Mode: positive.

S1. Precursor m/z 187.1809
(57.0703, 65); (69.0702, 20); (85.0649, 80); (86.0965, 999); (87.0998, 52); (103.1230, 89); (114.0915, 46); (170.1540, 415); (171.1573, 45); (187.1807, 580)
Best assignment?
Likely formula C10H22N2O ([M+H]+, ion C10H23N2O+). (p = 0.99). RT = 59 s.
Possible structures for C10H22N2O [M+H]+ (probability): C5:0 Cadaverine, CCCCC(=O)NCCCCCN (in silico) (0.06); N-(5-aminopentyl)-3-methylbutanamide, CC(C)CC(=O)NCCCCCN (in silico) (0.05); none of these (0.89)

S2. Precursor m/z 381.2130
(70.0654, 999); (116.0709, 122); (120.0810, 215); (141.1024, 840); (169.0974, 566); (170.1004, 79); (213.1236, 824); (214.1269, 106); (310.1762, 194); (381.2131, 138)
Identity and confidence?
Likely formula C18H28N4O5 ([M+H]+, ion C18H29N4O5+). Class: Polypeptides. (p = 0.96). RT = 61 s.
Possible structures for C18H28N4O5 [M+H]+ (probability): CC(N)C(=O)N1CCCC1C(=O)N1CCCC1C(=O)N1CCCC1C(=O)O (in silico) (0.21); none of these (0.79)

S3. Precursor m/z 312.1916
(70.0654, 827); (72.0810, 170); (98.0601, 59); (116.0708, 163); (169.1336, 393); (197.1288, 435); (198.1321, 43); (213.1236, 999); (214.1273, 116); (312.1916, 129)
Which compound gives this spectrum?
Fragments: 213.1236 C10H17N2O3+, 197.1288 C10H17N2O2+, 70.0654 C4H8N+. [M+H]+, C15H25N3O4, N1(C(=O)C2CCCN2C(=O)C(N)C(C)C)CCCC1C(=O)O, Val-pro-pro [level 2] A positional isomer or stereoisomer could give the same spectrum. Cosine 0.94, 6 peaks. RT = 62 s

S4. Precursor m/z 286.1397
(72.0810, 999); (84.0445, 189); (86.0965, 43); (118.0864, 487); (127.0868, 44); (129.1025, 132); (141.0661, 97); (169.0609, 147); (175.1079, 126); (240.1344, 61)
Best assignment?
Likely formula C12H19N3O5 ([M+H]+, ion C12H20N3O5+). Class: Carboxylic acids and derivatives. (p = 0.92). RT = 62 s.
Possible structures (probability): CC(C)C(NC(=O)CNC(=O)C1CCC(=O)N1)C(=O)O as [M+H]+ (in silico) (0.19); Glu-Gly-Val, CC(C)C(NC(=O)CNC(=O)C(N)CCC(=O)O)C(=O)O as [M+H-H2O]+ (0.05); none of these (0.76)

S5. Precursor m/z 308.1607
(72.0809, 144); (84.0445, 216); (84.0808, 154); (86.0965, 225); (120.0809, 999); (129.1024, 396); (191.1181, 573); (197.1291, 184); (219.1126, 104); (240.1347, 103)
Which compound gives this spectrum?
Peaks explained: 191.1181 C11H15N2O+, 129.1024 C6H13N2O+, 120.0809 C8H10N+. Likely formula C15H21N3O4 ([M+H]+, ion C15H22N3O4+). Class: Polypeptides. (p = 0.95). RT = 67 s.
Possible structures for C15H21N3O4 [M+H]+ (probability): Phe-Ala-Ala, CC(NC(=O)C(C)NC(=O)C(N)Cc1ccccc1)C(=O)O (0.45); H-Ala-Phe-Ala-OH, CC(N)C(=O)NC(Cc1ccccc1)C(=O)NC(C)C(=O)O (0.04); none of these (0.51)

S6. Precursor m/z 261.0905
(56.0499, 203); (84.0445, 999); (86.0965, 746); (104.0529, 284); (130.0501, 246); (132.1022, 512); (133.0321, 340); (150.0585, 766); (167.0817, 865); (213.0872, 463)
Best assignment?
Main product ions: 167.0817 C8H11N2O2+, 84.0445 C4H6NO+. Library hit: PyroGlu-Met; C10H16N2O4S; [M+H]+; CSCCC(NC(=O)C1CCC(=O)N1)C(=O)O. No standard was run, so an isomer is possible. RT = 69 s

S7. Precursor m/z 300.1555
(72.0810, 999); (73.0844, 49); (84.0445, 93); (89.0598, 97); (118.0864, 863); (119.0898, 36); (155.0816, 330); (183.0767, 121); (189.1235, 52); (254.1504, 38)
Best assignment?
The ion is C13H22N3O5+. (p = 0.95). RT = 73 s

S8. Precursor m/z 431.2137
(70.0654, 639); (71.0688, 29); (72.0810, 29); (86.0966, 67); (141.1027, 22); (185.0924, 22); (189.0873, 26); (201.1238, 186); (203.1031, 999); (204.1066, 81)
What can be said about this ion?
Main product ions: 203.1031 C8H15N2O4+, 70.0654 C4H8N+. Likely formula C18H30N4O8 ([M+H]+, ion C18H31N4O8+). Class: Polypeptides. (p = 1.00). RT = 73 s.
Possible structures for C18H30N4O8 [M+H]+ (probability): CCC(C)C(NC(=O)C(N)CC(=O)O)C(=O)N1CCCC1C(=O)NC(CO)C(=O)O (in silico) (0.11); CC(C)CC(NC(=O)C(N)CC(=O)O)C(=O)N1CCCC1C(=O)NC(CO)C(=O)O (in silico) (0.06); none of these (0.83)

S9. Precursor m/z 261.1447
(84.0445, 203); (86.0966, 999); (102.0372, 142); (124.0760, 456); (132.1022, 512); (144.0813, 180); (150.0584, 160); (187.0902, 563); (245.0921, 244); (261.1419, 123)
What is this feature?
Main product ions: 132.1022 C6H14NO2+, 124.0760 C7H10NO+, 86.0966 C5H12N+, 84.0445 C4H6NO+. Likely formula C11H20N2O5 ([M+H]+, ion C11H21N2O5+). Class: Carboxylic acids and derivatives. (p = 0.94). RT = 74 s.
Possible structures for C11H20N2O5 [M+H]+ (probability): gamma-Glutamylleucine, CC(C)CC(NC(=O)CCC(N)C(=O)O)C(=O)O (0.27); gamma-Glu-Ile, CCC(C)C(NC(=O)CCC(N)C(=O)O)C(=O)O (0.15); 2-[[(4S)-4-amino-4-carboxybutanoyl]amino]hexanoic acid, CCCCC(NC(=O)CCC(N)C(=O)O)C(=O)O (0.03); none of these (0.55)

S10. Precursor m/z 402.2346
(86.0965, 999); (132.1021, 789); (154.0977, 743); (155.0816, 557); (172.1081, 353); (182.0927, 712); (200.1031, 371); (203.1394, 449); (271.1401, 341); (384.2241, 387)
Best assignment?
Likely formula C17H31N5O6 ([M+H]+, ion C17H32N5O6+). Class: Polypeptides. (p = 0.99). RT = 76 s.
Possible structures for C17H31N5O6 [M+H]+ (probability): CC(C)CC(NC(=O)C(C)NC(=O)C(C)NC(=O)C(N)CCC(N)=O)C(=O)O (in silico) (0.15); CCC(C)C(NC(=O)C(C)NC(=O)C(C)NC(=O)C(N)CCC(N)=O)C(=O)O (in silico) (0.06); none of these (0.79)

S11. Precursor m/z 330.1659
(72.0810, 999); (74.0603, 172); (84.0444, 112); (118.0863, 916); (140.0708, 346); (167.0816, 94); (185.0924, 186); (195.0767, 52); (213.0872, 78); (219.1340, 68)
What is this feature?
The ion is C14H24N3O6+. (p = 0.93). RT = 80 s

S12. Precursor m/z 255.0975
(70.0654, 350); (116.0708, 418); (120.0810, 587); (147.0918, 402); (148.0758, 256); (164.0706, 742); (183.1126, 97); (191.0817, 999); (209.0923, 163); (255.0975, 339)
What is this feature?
Fragment formulas: 191.0817 C10H11N2O2+, 164.0706 C9H10NO2+, 120.0810 C8H10N+. The ion is C11H15N2O5+. Class: Carboxylic acids and derivatives. (p = 0.99). RT = 80 s

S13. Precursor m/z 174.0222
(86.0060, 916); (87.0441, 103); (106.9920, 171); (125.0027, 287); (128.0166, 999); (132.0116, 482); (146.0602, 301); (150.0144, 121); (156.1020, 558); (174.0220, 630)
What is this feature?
The ion is C6H8NO3S+. (p = 0.98). RT = 81 s.
Possible structures for C6H7NO3S [M+H]+ (probability): CC(=O)C1=NC(C(=O)O)CS1 (in silico) (0.16); 7-oxo-4-thia-1-azabicyclo[3.2.0]heptane-2-carboxylic acid, O=C(O)C1CSC2CC(=O)N21 (0.11); 7-oxo-4-thia-1-azabicyclo[3.2.0]heptane-3-carboxylic acid, O=C(O)C1CN2C(=O)CC2S1 (0.04); none of these (0.69)

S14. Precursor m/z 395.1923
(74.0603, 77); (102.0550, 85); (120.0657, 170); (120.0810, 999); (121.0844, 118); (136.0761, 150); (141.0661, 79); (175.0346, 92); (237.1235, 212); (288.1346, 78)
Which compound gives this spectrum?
Main product ions: 237.1235 C12H17N2O3+, 120.0810 C8H10N+. Likely formula C18H26N4O6 ([M+H]+, ion C18H27N4O6+). Class: Polypeptides. (p = 0.93). RT = 84 s.
Possible structures for C18H26N4O6 [M+H]+ (probability): CC(NC(=O)C(Cc1ccccc1)NC(=O)C(NC(=O)CN)C(C)O)C(=O)O (in silico) (0.20); none of these (0.80)

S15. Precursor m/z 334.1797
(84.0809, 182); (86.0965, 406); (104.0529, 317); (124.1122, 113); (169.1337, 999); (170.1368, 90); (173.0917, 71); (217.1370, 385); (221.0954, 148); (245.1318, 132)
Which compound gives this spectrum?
Likely formula C14H27N3O4S ([M+H]+, ion C14H28N3O4S+). (p = 0.98). RT = 88 s.
Possible structures for C14H27N3O4S [M+H]+ (probability): Leu-Met-Ala, CSCCC(NC(=O)C(N)CC(C)C)C(=O)NC(C)C(=O)O (0.10); none of these (0.90)

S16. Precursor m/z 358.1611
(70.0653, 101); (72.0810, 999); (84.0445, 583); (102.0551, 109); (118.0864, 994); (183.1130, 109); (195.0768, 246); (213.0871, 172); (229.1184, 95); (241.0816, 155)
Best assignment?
The ion is C15H24N3O7+. (p = 1.00). RT = 89 s

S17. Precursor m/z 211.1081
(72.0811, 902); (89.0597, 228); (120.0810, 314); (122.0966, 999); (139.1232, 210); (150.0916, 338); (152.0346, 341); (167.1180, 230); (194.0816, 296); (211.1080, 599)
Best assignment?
Likely formula C10H14N2O3 ([M+H]+, ion C10H15N2O3+). (p = 0.88). RT = 92 s.
Possible structures for C10H14N2O3 [M+H]+ (probability): NCCCCn1c(C=O)ccc1C(=O)O (in silico) (0.12); none of these (0.88)

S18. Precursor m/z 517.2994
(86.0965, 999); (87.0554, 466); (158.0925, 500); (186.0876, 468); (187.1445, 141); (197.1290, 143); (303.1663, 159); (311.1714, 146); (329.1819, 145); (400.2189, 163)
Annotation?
Likely formula C22H40N6O8 ([M+H]+, ion C22H41N6O8+). Class: Carboxylic acids and derivatives. (p = 0.92). RT = 108 s.
Possible structures for C22H40N6O8 [M+H]+ (probability): CC(C)CC(N)C(=O)NC(C(=O)NC(CC(N)=O)C(=O)NC(C)C(=O)NC(C(=O)O)C(C)C)C(C)O (in silico) (0.10); none of these (0.90)

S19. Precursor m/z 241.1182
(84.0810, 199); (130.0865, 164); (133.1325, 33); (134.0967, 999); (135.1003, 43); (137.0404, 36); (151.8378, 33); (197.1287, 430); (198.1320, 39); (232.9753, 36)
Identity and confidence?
Likely formula C11H16N2O4 ([M+H]+, ion C11H17N2O4+). Class: Carboxylic acids and derivatives. (p = 0.90). RT = 109 s.
Possible structures for C11H16N2O4 [M+H]+ (probability): NC(CCCCn1cccc1C(=O)O)C(=O)O (in silico) (0.12); none of these (0.88)

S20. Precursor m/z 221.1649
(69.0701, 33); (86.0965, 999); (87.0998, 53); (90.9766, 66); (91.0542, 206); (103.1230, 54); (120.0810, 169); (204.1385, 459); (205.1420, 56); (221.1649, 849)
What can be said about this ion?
Likely formula C13H20N2O ([M+H]+, ion C13H21N2O+). Class: Benzene and substituted derivatives. (p = 0.99). RT = 111 s.
Possible structures for C13H20N2O [M+H]+ (probability): N-(5-aminopentyl)-2-phenylacetamide, NCCCCCNC(=O)Cc1ccccc1 (in silico) (0.23); none of these (0.77)

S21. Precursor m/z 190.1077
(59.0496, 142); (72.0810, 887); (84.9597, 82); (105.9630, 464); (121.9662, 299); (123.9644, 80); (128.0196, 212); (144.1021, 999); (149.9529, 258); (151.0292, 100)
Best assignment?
The ion is C8H16NO4+. Class: Carboxylic acids and derivatives. (p = 1.00). RT = 111 s

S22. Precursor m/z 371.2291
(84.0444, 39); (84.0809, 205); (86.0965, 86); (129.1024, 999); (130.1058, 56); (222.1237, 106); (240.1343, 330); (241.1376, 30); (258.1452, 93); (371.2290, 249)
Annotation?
Assigned ions: 240.1343 C11H18N3O3+, 222.1237 C11H16N3O2+, 129.1024 C6H13N2O+, 84.0809 C5H10N+. The ion is C17H31N4O5+. (p = 1.00). RT = 114 s.
Possible structures (probability): Glu-Lys-Leu, CC(C)CC(NC(=O)C(CCCCN)NC(=O)C(N)CCC(=O)O)C(=O)O as [M+H-H2O]+ (0.06); CC(C)CC(NC(=O)C(CCCCN)NC(=O)C1CCC(=O)N1)C(=O)O as [M+H]+ (in silico) (0.04); Glu-Lys-Ile, CCC(C)C(NC(=O)C(CCCCN)NC(=O)C(N)CCC(=O)O)C(=O)O as [M+H-H2O]+ (0.04); none of these (0.86)

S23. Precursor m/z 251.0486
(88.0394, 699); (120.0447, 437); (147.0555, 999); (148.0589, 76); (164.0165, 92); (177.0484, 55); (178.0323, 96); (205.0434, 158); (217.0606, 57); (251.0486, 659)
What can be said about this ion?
Likely formula C11H10N2O3S ([M+H]+, ion C11H11N2O3S+). (p = 0.98). RT = 117 s.
Possible structures for C11H10N2O3S [M+H]+ (probability): O=C(O)C1CSC2(N1)C(=O)Nc1ccccc12 (0.26); O=C(O)C1CSC2Nc3ccccc3C(=O)N21 (in silico) (0.09); none of these (0.65)

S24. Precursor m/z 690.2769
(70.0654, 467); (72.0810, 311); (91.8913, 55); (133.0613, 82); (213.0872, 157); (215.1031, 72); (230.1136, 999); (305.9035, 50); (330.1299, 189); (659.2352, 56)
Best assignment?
Likely formula C27H43N7O12S ([M+H]+, ion C27H44N7O12S+). (p = 0.95). RT = 121 s

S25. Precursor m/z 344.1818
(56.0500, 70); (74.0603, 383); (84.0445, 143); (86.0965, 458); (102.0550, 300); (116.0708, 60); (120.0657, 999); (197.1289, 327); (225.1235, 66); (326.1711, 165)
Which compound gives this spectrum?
The ion is C15H26N3O6+. (p = 1.00). RT = 122 s

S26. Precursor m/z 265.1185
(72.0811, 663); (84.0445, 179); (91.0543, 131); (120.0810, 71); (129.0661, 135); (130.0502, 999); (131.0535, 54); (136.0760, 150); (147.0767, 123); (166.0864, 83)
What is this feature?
Diagnostic: 91.0543 benzyl/tropylium. C13H16N2O4, [M+H]+: Phenylacetylglutamine or an isomer (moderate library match). N=C(O)CCC(N=C(O)Cc1ccccc1)C(=O)O. RT = 123 s

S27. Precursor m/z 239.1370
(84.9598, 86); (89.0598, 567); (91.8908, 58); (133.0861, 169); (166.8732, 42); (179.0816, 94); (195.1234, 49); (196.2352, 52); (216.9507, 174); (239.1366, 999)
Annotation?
Likely formula C10H20N2O3 ([M+Na]+, ion C10H20N2NaO3+). Class: Carboxylic acids and derivatives. Another ion of the same compound would help confirm this. (p = 0.92). RT = 127 s

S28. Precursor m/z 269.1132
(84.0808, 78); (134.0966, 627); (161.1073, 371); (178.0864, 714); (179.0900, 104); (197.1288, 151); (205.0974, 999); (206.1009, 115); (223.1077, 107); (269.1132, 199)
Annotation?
Fragments: 205.0974 C11H13N2O2+, 178.0864 C10H12NO2+. Likely formula C12H16N2O5 ([M+H]+, ion C12H17N2O5+). Class: Carboxylic acids and derivatives. (p = 0.99). RT = 128 s.
Possible structures for C12H16N2O5 [M+H]+ (probability): NC(CCCCn1c(C=O)ccc1C(=O)O)C(=O)O (in silico) (0.18); none of these (0.82)

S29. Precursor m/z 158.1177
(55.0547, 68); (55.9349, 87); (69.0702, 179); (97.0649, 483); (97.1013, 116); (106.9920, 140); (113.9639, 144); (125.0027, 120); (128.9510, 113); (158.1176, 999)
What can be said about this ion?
The ion is C8H16NO2+. (p = 0.96). RT = 129 s

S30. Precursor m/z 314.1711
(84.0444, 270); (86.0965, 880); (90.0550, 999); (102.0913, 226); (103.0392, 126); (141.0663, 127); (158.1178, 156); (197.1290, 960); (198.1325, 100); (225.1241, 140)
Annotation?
Fragments: 197.1290 C10H17N2O2+, 90.0550 C3H8NO2+, 86.0965 C5H12N+, 84.0444 C4H6NO+. The ion is C14H24N3O5+. (p = 1.00). RT = 130 s

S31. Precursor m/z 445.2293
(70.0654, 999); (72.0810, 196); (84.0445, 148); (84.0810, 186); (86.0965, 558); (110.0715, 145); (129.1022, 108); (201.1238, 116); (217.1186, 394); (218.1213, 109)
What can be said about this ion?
Likely formula C19H32N4O8 ([M+H]+, ion C19H33N4O8+). Class: Polypeptides. (p = 0.95). RT = 141 s

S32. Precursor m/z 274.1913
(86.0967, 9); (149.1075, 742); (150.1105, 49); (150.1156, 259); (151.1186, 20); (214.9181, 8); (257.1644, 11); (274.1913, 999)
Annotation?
Best formula C16H23N3O as [M+H]+; not identified further. RT = 141 s

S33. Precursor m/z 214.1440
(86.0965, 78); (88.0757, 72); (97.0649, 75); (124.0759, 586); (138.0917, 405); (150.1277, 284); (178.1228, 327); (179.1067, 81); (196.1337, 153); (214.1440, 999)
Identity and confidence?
The ion is C11H20NO3+. (p = 1.00). RT = 144 s

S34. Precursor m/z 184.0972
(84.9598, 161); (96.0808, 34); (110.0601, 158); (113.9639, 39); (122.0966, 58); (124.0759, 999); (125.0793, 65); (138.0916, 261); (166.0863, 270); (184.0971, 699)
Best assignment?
Likely formula C9H13NO3 ([M+H]+, ion C9H14NO3+). (p = 0.92). RT = 147 s.
Possible structures for C9H13NO3 [M+H]+ (probability): CC1(C)OC(=O)C2C(=O)NCCC21 (0.07); O=C(O)CC12CCCN1C(=O)CC2 (in silico) (0.04); none of these (0.89)

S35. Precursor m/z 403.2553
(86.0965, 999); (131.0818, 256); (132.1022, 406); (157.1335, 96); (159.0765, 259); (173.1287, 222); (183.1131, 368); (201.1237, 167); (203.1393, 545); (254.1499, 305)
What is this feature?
Likely formula C18H34N4O6 ([M+H]+, ion C18H35N4O6+). Class: Polypeptides. (p = 0.99). RT = 149 s

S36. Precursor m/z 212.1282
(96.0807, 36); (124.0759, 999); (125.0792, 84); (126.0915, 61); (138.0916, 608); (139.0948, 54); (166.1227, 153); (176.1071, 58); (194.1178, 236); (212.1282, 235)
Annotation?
The ion is C11H18NO3+. (p = 1.00). RT = 151 s

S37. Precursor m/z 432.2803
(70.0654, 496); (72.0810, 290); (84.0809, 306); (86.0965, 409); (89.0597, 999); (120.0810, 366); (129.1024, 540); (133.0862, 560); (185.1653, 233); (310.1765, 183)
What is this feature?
Fragment formulas: 133.0862 C6H13O3+, 89.0597 C4H9O2+. The ion is C18H42NO10+. Class: Organooxygen compounds. (p = 1.00). RT = 152 s

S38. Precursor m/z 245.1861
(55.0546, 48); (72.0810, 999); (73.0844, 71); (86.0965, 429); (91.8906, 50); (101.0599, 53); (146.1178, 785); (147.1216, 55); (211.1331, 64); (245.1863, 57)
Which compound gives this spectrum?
Fragments: 146.1178 C7H16NO2+, 86.0965 C5H12N+, 72.0810 C4H10N+, 55.0546 C4H7+. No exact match. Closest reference: Valylproline, CC(C)C(N)C(=O)N1CCCC1C(=O)O ([M+H]+ 215.1390), shifted by +30.0470 (+C2H6). Likely C12H24N2O3, observed as [M+H]+. The formula is firmer than the structure. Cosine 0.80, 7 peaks. RT = 155 s

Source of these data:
Organism: Homo sapiens
Instrument: Q Exactive
Preparation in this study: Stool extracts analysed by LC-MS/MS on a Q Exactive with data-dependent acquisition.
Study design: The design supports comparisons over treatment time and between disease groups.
Sample metadata: time: week 2; clinical group: ulcerative colitis; material: feces
Dataset: Untargeted Metabolomics Samples UCSD
Accession: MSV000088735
